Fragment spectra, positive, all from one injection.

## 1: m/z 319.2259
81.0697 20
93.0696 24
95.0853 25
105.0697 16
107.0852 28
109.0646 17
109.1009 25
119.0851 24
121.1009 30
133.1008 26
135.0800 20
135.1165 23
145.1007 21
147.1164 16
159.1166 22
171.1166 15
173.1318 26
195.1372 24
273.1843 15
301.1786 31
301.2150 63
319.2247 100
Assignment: Peaks explained: 301.2150 C20H29O2+, 107.0852 C8H11+. Ion formula C20H31O3+; adduct and structure open. Observed at 599 s.
Candidates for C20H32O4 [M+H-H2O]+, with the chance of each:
  PGB1, CCCCCC(O)C=CC1=C(CCCCCCC(=O)O)C(=O)CC1, p=12%
  not listed, p=88%

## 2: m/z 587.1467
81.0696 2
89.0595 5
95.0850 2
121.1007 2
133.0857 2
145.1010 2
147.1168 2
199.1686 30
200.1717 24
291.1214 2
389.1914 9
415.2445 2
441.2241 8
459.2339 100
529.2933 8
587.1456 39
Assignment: Unknown. Observed at 600 s.

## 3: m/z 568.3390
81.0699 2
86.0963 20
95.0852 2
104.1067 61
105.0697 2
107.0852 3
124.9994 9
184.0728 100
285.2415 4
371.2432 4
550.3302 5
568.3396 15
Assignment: Fragment formulas: 184.0728 C5H15NO4P+, 104.1067 C5H14NO+, 86.0963 C5H12N+. lysophosphatidylcholine; LPC 22:6; C30H50NO7P; [M+H]+. Observed at 600 s.

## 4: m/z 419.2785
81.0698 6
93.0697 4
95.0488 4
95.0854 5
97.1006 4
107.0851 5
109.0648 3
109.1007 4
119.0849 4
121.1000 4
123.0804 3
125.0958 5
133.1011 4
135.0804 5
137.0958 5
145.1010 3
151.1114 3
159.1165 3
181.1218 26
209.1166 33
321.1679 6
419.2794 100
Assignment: Fragments: 209.1166 C12H17O3+, 181.1218 C11H17O2+. Ion formula C25H39O5+; adduct and structure open. Observed at 601 s.

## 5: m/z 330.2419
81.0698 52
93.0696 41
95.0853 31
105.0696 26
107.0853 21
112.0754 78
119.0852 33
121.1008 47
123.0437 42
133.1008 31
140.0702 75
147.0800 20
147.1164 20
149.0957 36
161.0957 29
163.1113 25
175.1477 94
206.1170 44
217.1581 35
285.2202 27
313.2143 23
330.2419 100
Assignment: Fragment formulas: 175.1477 C13H19+, 112.0754 C6H10NO+. Ion formula C21H32NO2+; adduct and structure open. Likely class: Prenol lipids. Observed at 602 s.

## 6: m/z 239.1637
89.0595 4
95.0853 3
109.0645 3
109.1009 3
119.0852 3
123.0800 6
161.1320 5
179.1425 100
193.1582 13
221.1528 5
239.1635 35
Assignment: Peaks explained: 193.1582 C13H21O+, 179.1425 C12H19O+, 123.0800 C8H11O+. Ion formula C14H23O3+; adduct and structure open. Observed at 602 s.

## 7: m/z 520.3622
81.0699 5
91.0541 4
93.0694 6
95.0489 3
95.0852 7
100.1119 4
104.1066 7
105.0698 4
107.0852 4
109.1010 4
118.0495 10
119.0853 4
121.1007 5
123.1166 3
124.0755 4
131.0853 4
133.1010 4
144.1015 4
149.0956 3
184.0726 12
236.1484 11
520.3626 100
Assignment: Fragments: 236.1484 C10H22NO5+, 119.0853 C9H11+, 118.0495 C4H8NO3+, 95.0852 C7H11+, 93.0694 C7H9+, 81.0699 C6H9+. Level 3: LDGTS 20:5 | C30H49NO6 | [M+H]+. Double-bond position and branching are not determined. Observed at 603 s.

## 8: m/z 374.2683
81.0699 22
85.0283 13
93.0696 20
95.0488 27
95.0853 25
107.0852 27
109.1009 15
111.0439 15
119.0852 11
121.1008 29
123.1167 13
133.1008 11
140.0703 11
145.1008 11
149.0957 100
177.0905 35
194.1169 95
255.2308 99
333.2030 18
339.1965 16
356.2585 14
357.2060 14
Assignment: Peaks explained: 255.2308 C16H31O2+, 194.1169 C11H16NO2+, 177.0905 C11H13O2+, 149.0957 C10H13O+, 107.0852 C8H11+, 95.0488 C6H7O+. Ion formula C23H36NO3+; adduct and structure open. Observed at 604 s.

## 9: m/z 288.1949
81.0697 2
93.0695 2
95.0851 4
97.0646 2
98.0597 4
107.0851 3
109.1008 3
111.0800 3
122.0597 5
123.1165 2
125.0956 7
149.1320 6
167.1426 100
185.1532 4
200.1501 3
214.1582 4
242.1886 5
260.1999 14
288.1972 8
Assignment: Main product ions: 260.1999 C17H26NO+, 167.1426 C11H19O+, 149.1320 C11H17+, 125.0956 C8H13O+. Ion formula C18H26NO2+; adduct and structure open. Observed at 604 s.

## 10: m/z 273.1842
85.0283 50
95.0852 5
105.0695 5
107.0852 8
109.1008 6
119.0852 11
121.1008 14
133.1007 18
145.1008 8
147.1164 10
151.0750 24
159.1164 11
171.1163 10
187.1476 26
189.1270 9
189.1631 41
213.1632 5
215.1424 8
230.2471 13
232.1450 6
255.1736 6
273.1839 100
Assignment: Fragments: 189.1631 C14H21+, 85.0283 C4H5O2+. Ion formula C18H25O2+; adduct and structure open. Observed at 604 s.

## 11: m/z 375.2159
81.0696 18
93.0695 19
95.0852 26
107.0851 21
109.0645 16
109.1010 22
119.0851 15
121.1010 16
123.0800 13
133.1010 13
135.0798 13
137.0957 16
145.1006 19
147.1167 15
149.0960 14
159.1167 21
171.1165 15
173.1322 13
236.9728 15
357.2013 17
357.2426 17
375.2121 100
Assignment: Unknown. Observed at 608 s.

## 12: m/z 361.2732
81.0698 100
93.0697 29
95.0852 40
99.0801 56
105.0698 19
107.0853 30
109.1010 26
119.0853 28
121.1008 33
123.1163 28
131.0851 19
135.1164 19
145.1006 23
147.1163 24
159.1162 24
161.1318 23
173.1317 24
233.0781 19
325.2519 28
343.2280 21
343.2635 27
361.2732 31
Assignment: Fragments: 99.0801 C6H11O+, 95.0852 C7H11+, 81.0698 C6H9+. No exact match. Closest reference: Dihydrotestosterone, CC12CCC3C(CCC4CC(=O)CCC43C)C1CCC2O ([M+H]+ 291.2319), shifted by +70.0419 (+C4H6O). 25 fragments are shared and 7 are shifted. So [M+H]+ of C23H36O3. The link is tentative. Observed at 608 s.

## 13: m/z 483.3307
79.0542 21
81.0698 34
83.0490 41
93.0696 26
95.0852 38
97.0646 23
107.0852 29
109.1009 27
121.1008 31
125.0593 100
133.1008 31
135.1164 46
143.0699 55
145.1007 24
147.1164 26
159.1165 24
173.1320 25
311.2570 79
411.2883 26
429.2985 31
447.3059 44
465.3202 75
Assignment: Ion formula C27H47O7+; adduct and structure open. Observed at 609 s.

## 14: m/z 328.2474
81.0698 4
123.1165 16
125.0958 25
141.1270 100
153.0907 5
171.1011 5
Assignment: Main product ions: 141.1270 C9H17O+, 125.0958 C8H13O+. Ion formula C18H34NO4+; adduct and structure open. Observed at 610 s.

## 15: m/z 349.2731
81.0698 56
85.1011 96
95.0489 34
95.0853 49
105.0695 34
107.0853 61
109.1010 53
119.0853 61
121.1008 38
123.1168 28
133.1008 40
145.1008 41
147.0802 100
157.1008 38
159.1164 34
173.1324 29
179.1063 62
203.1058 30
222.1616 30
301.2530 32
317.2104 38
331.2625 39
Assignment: Assigned ions: 147.0802 C10H11O+, 85.1011 C6H13+. Ion formula C22H37O3+; adduct and structure open. Observed at 611 s.

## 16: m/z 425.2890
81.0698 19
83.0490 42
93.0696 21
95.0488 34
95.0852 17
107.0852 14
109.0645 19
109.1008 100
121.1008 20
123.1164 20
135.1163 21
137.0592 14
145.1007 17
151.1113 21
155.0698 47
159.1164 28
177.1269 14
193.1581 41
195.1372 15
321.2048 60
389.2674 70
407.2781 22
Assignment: Peaks explained: 389.2674 C24H37O4+, 321.2048 C19H29O4+, 109.1008 C8H13+. Ion formula C24H41O6+; adduct and structure open. Observed at 612 s.

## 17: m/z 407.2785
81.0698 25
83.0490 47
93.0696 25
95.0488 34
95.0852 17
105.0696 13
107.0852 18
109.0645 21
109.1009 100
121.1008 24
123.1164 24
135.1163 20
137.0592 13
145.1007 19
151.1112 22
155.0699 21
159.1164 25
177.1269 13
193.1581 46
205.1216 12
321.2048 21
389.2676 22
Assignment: Fragment formulas: 193.1581 C13H21O+, 109.1009 C8H13+, 95.0488 C6H7O+, 83.0490 C5H7O+. Ion formula C24H39O5+; adduct and structure open. Observed at 612 s.

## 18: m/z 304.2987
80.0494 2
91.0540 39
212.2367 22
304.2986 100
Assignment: Assigned ions: 212.2367 C14H30N+, 91.0540 C7H7+, 80.0494 C5H6N+. Ion formula C21H38N+; adduct and structure open. Observed at 613 s.

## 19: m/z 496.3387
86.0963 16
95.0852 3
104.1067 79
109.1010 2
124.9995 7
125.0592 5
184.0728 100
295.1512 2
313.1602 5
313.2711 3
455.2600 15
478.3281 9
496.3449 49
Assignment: Fragments: 478.3281 C24H49NO6P+, 184.0728 C5H15NO4P+, 125.0592 C7H9O2+, 124.9995 C2H6O4P+, 104.1067 C5H14NO+, 86.0963 C5H12N+. Lipid: LPC 16:0 (C24H50NO7P, [M+H]+). Observed at 614 s.

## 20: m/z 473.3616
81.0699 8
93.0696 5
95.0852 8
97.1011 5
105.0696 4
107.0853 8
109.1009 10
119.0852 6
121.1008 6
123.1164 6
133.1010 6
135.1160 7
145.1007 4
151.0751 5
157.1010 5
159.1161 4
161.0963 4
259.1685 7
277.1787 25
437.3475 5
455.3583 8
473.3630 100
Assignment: Peaks explained: 277.1787 C17H25O3+, 109.1009 C8H13+. Ion formula C30H49O4+; adduct and structure open. Observed at 615 s.

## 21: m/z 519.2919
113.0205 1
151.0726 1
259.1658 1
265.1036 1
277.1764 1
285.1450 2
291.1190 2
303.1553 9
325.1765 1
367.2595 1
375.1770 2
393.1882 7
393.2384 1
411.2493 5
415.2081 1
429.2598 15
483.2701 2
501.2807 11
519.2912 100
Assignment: Fragments: 501.2807 C27H42NaO7+, 429.2598 C24H38NaO5+, 393.1882 C19H30NaO7+, 303.1553 C16H24NaO4+. C27H44NaO8+; most likely C27H44O8 as [M+Na]+. No structure assigned. Observed at 615 s.

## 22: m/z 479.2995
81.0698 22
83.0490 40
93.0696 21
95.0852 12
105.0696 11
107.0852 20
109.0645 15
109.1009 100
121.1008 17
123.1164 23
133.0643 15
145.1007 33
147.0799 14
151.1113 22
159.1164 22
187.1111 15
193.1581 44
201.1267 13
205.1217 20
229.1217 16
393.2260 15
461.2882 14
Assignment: Fragment formulas: 193.1581 C13H21O+, 109.1009 C8H13+, 83.0490 C5H7O+. Ion formula C27H43O7+; adduct and structure open. Observed at 616 s.

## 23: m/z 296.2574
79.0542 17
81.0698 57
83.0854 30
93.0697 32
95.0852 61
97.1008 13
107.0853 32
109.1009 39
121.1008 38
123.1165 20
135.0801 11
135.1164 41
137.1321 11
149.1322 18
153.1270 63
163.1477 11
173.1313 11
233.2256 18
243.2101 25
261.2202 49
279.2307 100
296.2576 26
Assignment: Assigned ions: 279.2307 C18H31O2+, 153.1270 C10H17O+, 95.0852 C7H11+. Ion formula C18H34NO2+; adduct and structure open. Observed at 616 s.

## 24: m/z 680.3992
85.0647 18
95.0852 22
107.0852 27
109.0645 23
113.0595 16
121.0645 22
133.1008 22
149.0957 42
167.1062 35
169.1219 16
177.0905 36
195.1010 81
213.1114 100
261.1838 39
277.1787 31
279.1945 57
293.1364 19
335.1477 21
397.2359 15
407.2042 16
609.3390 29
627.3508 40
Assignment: Peaks explained: 627.3508 C36H51O9+, 279.1945 C17H27O3+, 261.1838 C17H25O2+, 213.1114 C11H17O4+, 195.1010 C11H15O3+, 149.0957 C10H13O+. C36H58NO11+; most likely C36H54O11 as [M+NH4]+. No structure assigned. Observed at 617 s.
Candidates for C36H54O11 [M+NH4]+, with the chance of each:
  CCCCC1(OC(=O)CCC(=O)O)CCC2(CCC(C)C(CC=C(C)C=CC(O)C(C)C=CC(=O)O)O2)OC1CCC(C)=CC(=O)O, p=29%
  not listed, p=71%

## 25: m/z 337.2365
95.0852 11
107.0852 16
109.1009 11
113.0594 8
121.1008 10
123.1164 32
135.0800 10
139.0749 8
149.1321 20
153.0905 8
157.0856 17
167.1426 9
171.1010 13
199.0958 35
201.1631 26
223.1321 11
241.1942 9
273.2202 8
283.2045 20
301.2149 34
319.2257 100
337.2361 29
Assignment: Fragment formulas: 319.2257 C20H31O3+, 301.2149 C20H29O2+, 199.0958 C10H15O4+, 123.1164 C9H15+. Ion formula C20H33O4+; adduct and structure open. Observed at 618 s.
